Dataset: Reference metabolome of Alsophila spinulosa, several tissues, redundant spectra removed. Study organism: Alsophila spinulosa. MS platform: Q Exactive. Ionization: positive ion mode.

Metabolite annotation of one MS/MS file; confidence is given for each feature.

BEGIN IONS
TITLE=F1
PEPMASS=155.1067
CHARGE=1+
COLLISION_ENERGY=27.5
95.0858 100 C7H11+ (loss of C2H4O2)
71.0861 65 C5H11+ (loss of C4H4O2)
67.0549 65 C5H7+ (loss of C4H8O2)
72.9377 57
109.1014 39 C8H13+ (loss of CH2O2)
85.0289 38 C4H5O2+ (loss of C5H10)
55.0551 35 C4H7+ (loss of C5H8O2)
131.9740 32
71.0498 31 C4H7O+ (loss of C5H8O)
99.0807 28 C6H11O+ (loss of C3H4O)
150.9688 27
113.9638 23
90.9481 22
93.0703 20 C7H9+ (loss of C2H6O2)
111.0442 19 C6H7O2+ (loss of C3H8)
81.0703 15 C6H9+ (loss of C3H6O2)
119.0856 13 C9H11+ (loss of 2 H2O)
113.0599 12 C6H9O2+ (loss of C3H6)
127.1117 12 C8H15O+ (loss of CO)
70.9584 11
91.0545 11 C7H7+ (loss of C2H8O2)
69.0706 11 C5H9+ (loss of C4H6O2)
132.9579 10
95.0494 9 C6H7O+ (loss of C3H8O)
137.0959 9 C9H13O+ (loss of H2O)
81.0340 9 C5H5O+ (loss of C4H10O)
83.0498 9 C5H7O+ (loss of C4H8O)
99.0444 9 C5H7O2+ (loss of C4H8)
END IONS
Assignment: The ion is C9H15O2+.

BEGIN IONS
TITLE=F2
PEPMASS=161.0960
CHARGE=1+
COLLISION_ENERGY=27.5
161.0958 100 C11H13O+ precursor
105.0701 52 C8H9+ (loss of C3H4O)
146.0729 36 C10H10O+•
133.1012 32 C10H13+ (loss of CO)
121.0653 26 C8H9O+ (loss of C3H4)
88.0221 8
91.0552 5 C7H7+ (loss of C4H6O)
145.0639 4
133.0649 4 C9H9O+ (loss of C2H4)
128.0620 4
132.1478 4
142.9598 4
END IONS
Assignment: The ion is C11H13O+.

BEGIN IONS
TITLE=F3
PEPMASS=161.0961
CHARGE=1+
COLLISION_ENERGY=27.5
161.0959 100 C11H13O+ precursor
105.0701 14 C8H9+ (loss of C3H4O)
143.0854 8 C11H11+ (loss of H2O)
69.0342 7 C4H5O+ (loss of C7H8)
159.0801 6
133.1009 6 C10H13+ (loss of CO)
146.0720 5 C10H10O+•
128.0620 5 C10H8+•
91.0544 4 C7H7+ (loss of C4H6O)
145.0644 4 C10H9O+ (loss of CH4)
119.0853 2 C9H11+ (loss of C2H2O)
133.0649 1 C9H9O+ (loss of C2H4)
88.0220 1
132.0568 1
115.0545 1 C9H7+ (loss of C2H6O)
117.0701 1 C9H9+ (loss of C2H4O)
93.0704 1 C7H9+ (loss of C4H4O)
150.9323 1
END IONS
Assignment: The ion is C11H13O+.

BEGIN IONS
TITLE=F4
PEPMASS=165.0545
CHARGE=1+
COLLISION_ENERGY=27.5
147.0439 100 C9H7O2+ (loss of H2O)
119.0492 65 C8H7O+ (loss of CH2O2)
91.0546 34 C7H7+ (loss of C2H2O3)
119.0190 15
142.0349 7
137.0294 5
123.0441 3 C7H7O2+ (loss of C2H2O)
160.0455 2
95.0494 2 C6H7O+ (loss of C3H2O2)
101.0087 2
END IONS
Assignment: Neutral formula C9H8O3 ([M+H]+); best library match p-coumaric acid, SMILES c1cc(C=CC(=O)O)ccc1O. Ambiguous: 3-hydroxycinnamic acid (O=C(O)C=Cc1cccc(O)c1) fits too.

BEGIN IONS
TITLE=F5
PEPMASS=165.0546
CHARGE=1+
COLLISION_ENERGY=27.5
147.0439 100 C9H7O2+ (loss of H2O)
119.0492 62 C8H7O+ (loss of CH2O2)
91.0546 34 C7H7+ (loss of C2H2O3)
119.0190 22
142.0349 13
137.0294 9
160.0453 5
101.0087 3
105.0702 3
95.0494 2 C6H7O+ (loss of C3H2O2)
137.0596 2
165.0542 2 C9H9O3+ precursor
END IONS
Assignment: Putatively p-coumaric acid (C9H8O3, [M+H]+): C(=O)(O)C=Cc1ccc(O)cc1 Could also be 3-hydroxycinnamic acid (O=C(O)C=Cc1cccc(O)c1).

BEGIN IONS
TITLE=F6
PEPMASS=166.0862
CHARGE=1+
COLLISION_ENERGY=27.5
120.0808 100 C8H10N+ (loss of CH2O2)
103.0545 13 C8H7+ (loss of CH5NO2)
93.0703 2 C7H9+ (loss of C2H3NO2)
107.0496 2 C7H7O+ (loss of C2H5NO)
END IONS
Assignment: C9H11NO2, seen as [M+H]+. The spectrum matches Phenylalanine, NC(Cc1ccccc1)C(=O)O (MSI level 2). Stereochemistry is not determined.

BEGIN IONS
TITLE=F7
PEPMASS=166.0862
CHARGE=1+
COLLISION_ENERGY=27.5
80.0500 100 C5H6N+ (loss of C4H6O2)
87.0446 79 C4H7O2+ (loss of C5H5N)
166.0861 33 C9H12NO2+ precursor
53.0393 2
END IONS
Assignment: The ion is C9H12NO2+.

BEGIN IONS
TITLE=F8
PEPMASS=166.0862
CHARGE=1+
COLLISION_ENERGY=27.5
80.0500 100 C5H6N+ (loss of C4H6O2)
87.0445 71 C4H7O2+ (loss of C5H5N)
148.0472 43
166.0860 30 C9H12NO2+ precursor
120.0525 23
120.0198 21 C7H4O2+•
138.0302 12
120.0809 11 C8H10N+ (loss of CH2O2)
143.0359 11
92.0579 11
119.0190 9
161.0463 7
91.0547 4
119.0493 4
137.0292 3
END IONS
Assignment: Ion C9H12NO2+, likely [M+H]+ of C9H11NO2; structure open.
Structure candidates, most likely first: 28% 4-Hydroxy-1-(3-pyridinyl)-1-butanone, O=C(CCCO)c1cccnc1 as [M+H]+ | 6% 4-pyridin-1-ium-1-ylbutanoic acid, O=C(O)CCC[n+]1ccccc1 as [M]+ | 6% 2-pyridin-1-ium-1-ylethyl acetate, CC(=O)OCC[n+]1ccccc1 as [M]+ | 60% none of these

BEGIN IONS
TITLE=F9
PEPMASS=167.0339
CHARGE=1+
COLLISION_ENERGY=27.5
149.0232 100 C8H5O3+ (loss of H2O)
167.0336 46 C8H7O4+ precursor
121.0166 41
139.0389 39 C7H7O3+ (loss of CO)
121.0285 28 C7H5O2+ (loss of CH2O2)
139.0271 19
144.0323 17
111.0444 17 C6H7O2+ (loss of C2O2)
162.0428 9
65.0395 8 C5H5+ (loss of C3H2O4)
103.0062 6
56.9656 4
121.0651 2
84.9601 2
79.0548 2
95.0493 2
END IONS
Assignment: Ion C8H7O4+, likely [M+H]+ of C8H6O4; structure open.
Structure candidates for C8H6O4 [M+H]+, most likely first: 18% Terephthalic acid, O=C(O)c1ccc(C(=O)O)cc1 | 7% O=Cc1cc2c(o1)CC(O)C2=O | 75% none of these

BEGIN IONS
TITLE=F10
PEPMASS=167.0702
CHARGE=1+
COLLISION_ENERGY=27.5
121.0285 100 C7H5O2+ (loss of C2H6O)
149.0596 20 C9H9O2+ (loss of H2O)
73.0290 6 C3H5O2+ (loss of C6H6O)
121.0646 4 C8H9O+ (loss of CH2O2)
167.0701 4 C9H11O3+ precursor
111.0442 3
139.0270 3
119.0491 3
65.0393 3
144.0318 3
93.0704 2
95.0494 2
END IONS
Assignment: The ion is C9H11O3+.

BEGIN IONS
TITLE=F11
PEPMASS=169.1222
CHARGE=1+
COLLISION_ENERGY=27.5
111.0807 100 C7H11O+ (loss of C3H6O)
127.1117 92 C8H15O+ (loss of C2H2O)
109.1014 77 C8H13+ (loss of C2H4O2)
169.1220 17 C10H17O2+ precursor
67.0549 15 C5H7+ (loss of C5H10O2)
57.0707 12 C4H9+ (loss of C6H8O2)
81.0705 7 C6H9+ (loss of C4H8O2)
69.0706 5 C5H9+ (loss of C5H8O2)
93.0703 5 C7H9+ (loss of C3H8O2)
83.0862 5 C6H11+ (loss of C4H6O2)
55.0550 3
107.0857 3
END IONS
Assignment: The ion is C10H17O2+.

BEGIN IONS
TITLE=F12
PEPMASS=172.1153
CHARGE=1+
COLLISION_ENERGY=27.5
57.0707 100 C4H9+ (loss of C5H9NS)
59.9910 29 CH2NS+ (loss of C8H16)
116.0529 17 C5H10NS+ (loss of C4H8)
72.0449 4
55.0549 3
END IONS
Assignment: Ion C9H18NS+, likely [M+H]+ of C9H17NS; structure open.
Structure candidates for C9H17NS [M+H]+, most likely first: 12% 1-isothiocyanato-2,4,4-trimethylpentane, CC(CN=C=S)CC(C)(C)C | 11% 1-isothiocyanatooctane, CCCCCCCCN=C=S | 9% CC(C)CCCCCN=C=S (in silico) | 3% 1-isothiocyanato-2-methylheptane, CCCCCC(C)CN=C=S | 65% none of these

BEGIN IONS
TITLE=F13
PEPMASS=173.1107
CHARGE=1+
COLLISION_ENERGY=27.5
173.1105 100 C8H17N2S+ precursor
131.0637 52 C5H11N2S+ (loss of C3H6)
89.0424 22 C4H9S+ (loss of C4H8N2)
72.9378 13
55.0551 8 C4H7+ (loss of C4H10N2S)
90.9481 6
150.9688 6
132.9581 4
167.9712 4
72.0814 3 C4H10N+ (loss of C4H7NS)
149.9608 2
70.9584 2
83.0495 2
155.0700 2
111.9844 2
85.0764 2
101.0599 2
111.0443 2
108.9586 1
149.9717 1
END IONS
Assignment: Ion C8H17N2S+, likely [M+H]+ of C8H16N2S; structure open.
Structure candidates for C8H16N2S [M+H]+, most likely first: 13% 4-ethyl-N-propan-2-yl-4,5-dihydro-1,3-thiazol-2-amine, CCC1CSC(NC(C)C)=N1 | 3% 4,4-dimethyl-N-propan-2-yl-1,3-thiazolidin-2-imine, CC(C)N=C1NC(C)(C)CS1 | 84% none of these

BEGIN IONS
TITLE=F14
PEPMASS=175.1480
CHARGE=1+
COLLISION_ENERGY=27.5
119.0856 100 C9H11+ (loss of C4H8)
133.1011 89 C10H13+ (loss of C3H6)
175.1478 87 C13H19+ precursor
105.0701 42 C8H9+ (loss of C5H10)
69.0705 38 C5H9+ (loss of C8H10)
55.0550 24 C4H7+ (loss of C9H12)
91.0544 23 C7H7+ (loss of C6H12)
147.1169 16 C11H15+ (loss of C2H4)
95.0858 15 C7H11+ (loss of C6H8)
81.0703 12 C6H9+ (loss of C7H10)
107.0859 11 C8H11+ (loss of C5H8)
145.1010 10 C11H13+ (loss of C2H6)
131.0852 10 C10H11+ (loss of C3H8)
93.0703 6 C7H9+ (loss of C6H10)
83.0861 5 C6H11+ (loss of C7H8)
79.0549 4 C6H7+ (loss of C7H12)
67.0549 4
117.0698 4
139.1840 4
76.9526 3
83.0500 3
85.0292 3
103.0543 2
END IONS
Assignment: The ion is C13H19+.
Structure candidates for C13H20O [M+H-H2O]+, most likely first: 12% 2,5,5-trimethyl-1,3,6,7-tetrahydronaphthalen-2-ol, CC1(O)CC=C2C(=CCCC2(C)C)C1 | 3% CC1=CC2=CC(O)CC(C)(C)C2CC1 (in silico) | 85% none of these

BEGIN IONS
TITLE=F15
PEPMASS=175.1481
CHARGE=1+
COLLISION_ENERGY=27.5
133.1010 100 C10H13+ (loss of C3H6)
119.0856 82 C9H11+ (loss of C4H8)
175.1478 77 C13H19+ precursor
105.0701 35 C8H9+ (loss of C5H10)
69.0706 23 C5H9+ (loss of C8H10)
81.0704 16 C6H9+ (loss of C7H10)
91.0547 14 C7H7+ (loss of C6H12)
95.0859 13 C7H11+ (loss of C6H8)
147.1166 12 C11H15+ (loss of C2H4)
55.0551 12 C4H7+ (loss of C9H12)
145.1011 9 C11H13+ (loss of C2H6)
107.0859 8 C8H11+ (loss of C5H8)
131.0854 6 C10H11+ (loss of C3H8)
57.0708 6 C4H9+ (loss of C9H10)
83.0859 6 C6H11+ (loss of C7H8)
79.0546 5 C6H7+ (loss of C7H12)
93.0700 5 C7H9+ (loss of C6H10)
117.0701 4 C9H9+ (loss of C4H10)
67.0548 4
160.1242 3
62.0606 3
END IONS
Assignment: The ion is C13H19+.
Structure candidates for C13H20O [M+H-H2O]+, most likely first: 12% 2,5,5-trimethyl-1,3,6,7-tetrahydronaphthalen-2-ol, CC1(O)CC=C2C(=CCCC2(C)C)C1 | 3% CC1=CC2=CC(O)CC(C)(C)C2CC1 (in silico) | 85% none of these

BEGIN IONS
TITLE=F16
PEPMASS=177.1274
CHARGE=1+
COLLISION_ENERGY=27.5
159.1167 100 C12H15+ (loss of H2O)
131.0855 43 C10H11+ (loss of C2H6O)
144.0933 43 C11H12+•
105.0701 37 C8H9+ (loss of C4H8O)
129.0699 30 C10H9+ (loss of C2H8O)
117.0700 28 C9H9+ (loss of C3H8O)
119.0857 24 C9H11+ (loss of C3H6O)
116.9860 21
107.0857 19 C8H11+ (loss of C4H6O)
98.9757 19
91.0546 18 C7H7+ (loss of C5H10O)
135.1168 16 C10H15+ (loss of C2H2O)
134.9964 15
133.1011 15 C10H13+ (loss of C2H4O)
177.1271 15 C12H17O+ precursor
93.0702 10 C7H9+ (loss of C5H8O)
130.0776 9
121.1011 8 C9H13+ (loss of C3H4O)
79.0549 5 C6H7+ (loss of C6H10O)
149.1325 5 C11H17+ (loss of CO)
115.0542 5 C9H7+ (loss of C3H10O)
56.9654 5
142.0778 5
157.1011 5
67.0549 4 C5H7+ (loss of C7H10O)
117.0337 4
153.0069 4
81.0704 4 C6H9+ (loss of C6H8O)
END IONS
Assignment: The ion is C12H17O+.

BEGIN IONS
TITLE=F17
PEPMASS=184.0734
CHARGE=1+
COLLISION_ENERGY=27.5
86.0969 100 C5H12N+ (loss of H3PO4)
124.9998 93 C2H6O4P+ (loss of C3H9N)
184.0731 88 C5H15NO4P+ precursor
98.9844 22 H4O4P+ (loss of C5H11N)
119.0189 16
60.0815 15 C3H10N+ protonated trimethylamine
71.0735 13
137.0292 8
104.1072 5 C5H14NO+ choline
56.9655 3
142.0345 3
END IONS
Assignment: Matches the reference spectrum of Phosphocholine. Formula C5H15NO4P, ion [M]+, structure C(COP(=O)(O)O)[N+](C)(C)C.

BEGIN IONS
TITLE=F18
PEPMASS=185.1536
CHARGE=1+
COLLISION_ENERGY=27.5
123.1169 100 C9H15+ (loss of C2H6O2)
107.0858 73 C8H11+ (loss of C3H10O2)
121.1013 44 C9H13+ (loss of C2H8O2)
93.0703 43 C7H9+ (loss of C4H12O2)
81.0704 40 C6H9+ (loss of C5H12O2)
69.0706 31 C5H9+ (loss of C6H12O2)
167.1428 30 C11H19O+ (loss of H2O)
149.1323 30 C11H17+ (loss of 2 H2O)
109.1015 21 C8H13+ (loss of C3H8O2)
95.0860 20 C7H11+ (loss of C4H10O2)
67.0550 15 C5H7+ (loss of C6H14O2)
83.0861 13 C6H11+ (loss of C5H10O2)
55.0551 12 C4H7+ (loss of C7H14O2)
79.0548 11 C6H7+ (loss of C5H14O2)
91.0546 10 C7H7+ (loss of C4H14O2)
181.0285 10
97.0654 9 C6H9O+ (loss of C5H12O)
185.1532 9 C11H21O2+ precursor
85.0654 8 C5H9O+ (loss of C6H12O)
111.0807 6 C7H11O+ (loss of C4H10O)
102.9685 6
105.0701 6 C8H9+ (loss of C3H12O2)
121.0653 5
57.0707 5 C4H9+ (loss of C7H12O2)
120.9790 5
139.0181 5
95.0496 4 C6H7O+ (loss of C5H14O)
121.0077 4
END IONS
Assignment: Level 4: C11H21O2+.

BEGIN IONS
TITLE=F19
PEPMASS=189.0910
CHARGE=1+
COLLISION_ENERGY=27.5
107.0494 100 C7H7O+ (loss of C5H6O)
105.0338 42 C7H5O+ (loss of C5H8O)
91.0546 33 C7H7+ (loss of C5H6O2)
105.0702 28 C8H9+ (loss of C4H4O2)
67.0549 23 C5H7+ (loss of C7H6O2)
117.0700 23 C9H9+ (loss of C3H4O2)
189.0908 21 C12H13O2+ precursor
161.0958 21 C11H13O+ (loss of CO)
145.0646 18 C10H9O+ (loss of C2H4O)
95.0496 15 C6H7O+ (loss of C6H6O)
79.0548 14 C6H7+ (loss of C6H6O2)
171.0802 14 C12H11O+ (loss of H2O)
133.1010 14 C10H13+ (loss of C2O2)
128.0621 13 C10H8+•
143.0855 11 C11H11+ (loss of CH2O2)
133.0647 11 C9H9O+ (loss of C3H4O)
55.0187 10 C3H3O+ (loss of C9H10O)
115.0545 7 C9H7+ (loss of C3H6O2)
119.0853 7 C9H11+ (loss of C3H2O2)
147.0801 7 C10H11O+ (loss of C2H2O)
121.0288 6 C7H5O2+ (loss of C5H8)
119.0491 3
153.0699 3
65.0392 2
131.0489 2
132.0566 2
END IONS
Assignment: The ion is C12H13O2+.

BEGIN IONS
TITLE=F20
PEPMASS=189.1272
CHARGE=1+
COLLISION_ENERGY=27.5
147.1166 100 C11H15+ (loss of C2H2O)
189.1264 98 C13H17O+ precursor
119.0857 63 C9H11+ (loss of C4H6O)
156.0932 47 C12H12+•
105.0696 42 C8H9+ (loss of C5H8O)
171.1166 30 C13H15+ (loss of H2O)
145.1008 29 C11H13+ (loss of C2H4O)
91.0544 27 C7H7+ (loss of C6H10O)
71.0496 24 C4H7O+ (loss of C9H10)
107.0857 20 C8H11+ (loss of C5H6O)
174.1036 13 C12H14O+•
93.0700 11 C7H9+ (loss of C6H8O)
133.1010 10 C10H13+ (loss of C3H4O)
159.0799 9 C11H11O+ (loss of C2H6)
55.0549 9 C4H7+ (loss of C9H10O)
67.0549 8 C5H7+ (loss of C8H10O)
79.0547 8 C6H7+ (loss of C7H10O)
85.0287 8
81.0703 8 C6H9+ (loss of C7H8O)
111.0381 7
141.0696 7 C11H9+ (loss of C2H8O)
131.0861 7 C10H11+ (loss of C3H6O)
84.8889 5
END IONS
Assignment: The ion is C13H17O+.

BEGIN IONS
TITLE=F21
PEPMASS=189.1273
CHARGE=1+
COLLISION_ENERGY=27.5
91.0547 100 C7H7+ (loss of C6H10O)
189.1263 85 C13H17O+ precursor
171.1168 50 C13H15+ (loss of H2O)
129.0698 47 C10H9+ (loss of C3H8O)
105.0701 38 C8H9+ (loss of C5H8O)
111.0381 38
145.1005 35 C11H13+ (loss of C2H4O)
143.0856 29 C11H11+ (loss of C2H6O)
67.0549 25 C5H7+ (loss of C8H10O)
79.0546 24 C6H7+ (loss of C7H10O)
119.0858 24 C9H11+ (loss of C4H6O)
55.0550 23 C4H7+ (loss of C9H10O)
81.0704 20 C6H9+ (loss of C7H8O)
106.9655 20
133.1010 20 C10H13+ (loss of C3H4O)
124.9756 18
124.0468 18
133.0522 18
142.9861 17
55.0186 10 C3H3O+ (loss of C10H14)
119.0015 9
56.9655 9
93.0702 9 C7H9+ (loss of C6H8O)
117.0697 9 C9H9+ (loss of C4H8O)
83.0859 8 C6H11+ (loss of C7H6O)
111.0452 8
147.1170 7 C11H15+ (loss of C2H2O)
69.0705 7 C5H9+ (loss of C8H8O)
END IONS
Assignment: The ion is C13H17O+.

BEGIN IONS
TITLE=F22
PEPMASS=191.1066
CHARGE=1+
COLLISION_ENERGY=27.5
163.1114 100 C11H15O+ (loss of CO)
191.1065 73 C12H15O2+ precursor
145.1012 61 C11H13+ (loss of CH2O2)
93.0703 60 C7H9+ (loss of C5H6O2)
107.0857 57 C8H11+ (loss of C4H4O2)
79.0548 51 C6H7+ (loss of C6H8O2)
91.0546 44 C7H7+ (loss of C5H8O2)
131.0855 40 C10H11+ (loss of C2H4O2)
121.1010 40 C9H13+ (loss of C3H2O2)
67.0551 39 C5H7+ (loss of C7H8O2)
135.1170 32 C10H15+ (loss of C2O2)
173.0960 32 C12H13O+ (loss of H2O)
117.0700 29 C9H9+ (loss of C3H6O2)
119.0857 25 C9H11+ (loss of C3H4O2)
105.0700 24 C8H9+ (loss of C4H6O2)
81.0704 24 C6H9+ (loss of C6H6O2)
55.0186 19 C3H3O+ (loss of C9H12O)
149.0963 16 C10H13O+ (loss of C2H2O)
121.0655 12 C8H9O+ (loss of C4H6O)
97.0651 9 C6H9O+ (loss of C6H6O)
109.0651 8 C7H9O+ (loss of C5H6O)
129.0697 7 C10H9+ (loss of C2H6O2)
155.0858 6 C12H11+ (loss of 2 H2O)
135.0801 6 C9H11O+ (loss of C3H4O)
147.1167 5 C11H15+ (loss of CO2)
95.0494 5 C6H7O+ (loss of C6H8O)
107.0492 5 C7H7O+ (loss of C5H8O)
145.0643 4
END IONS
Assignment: The ion is C12H15O2+.
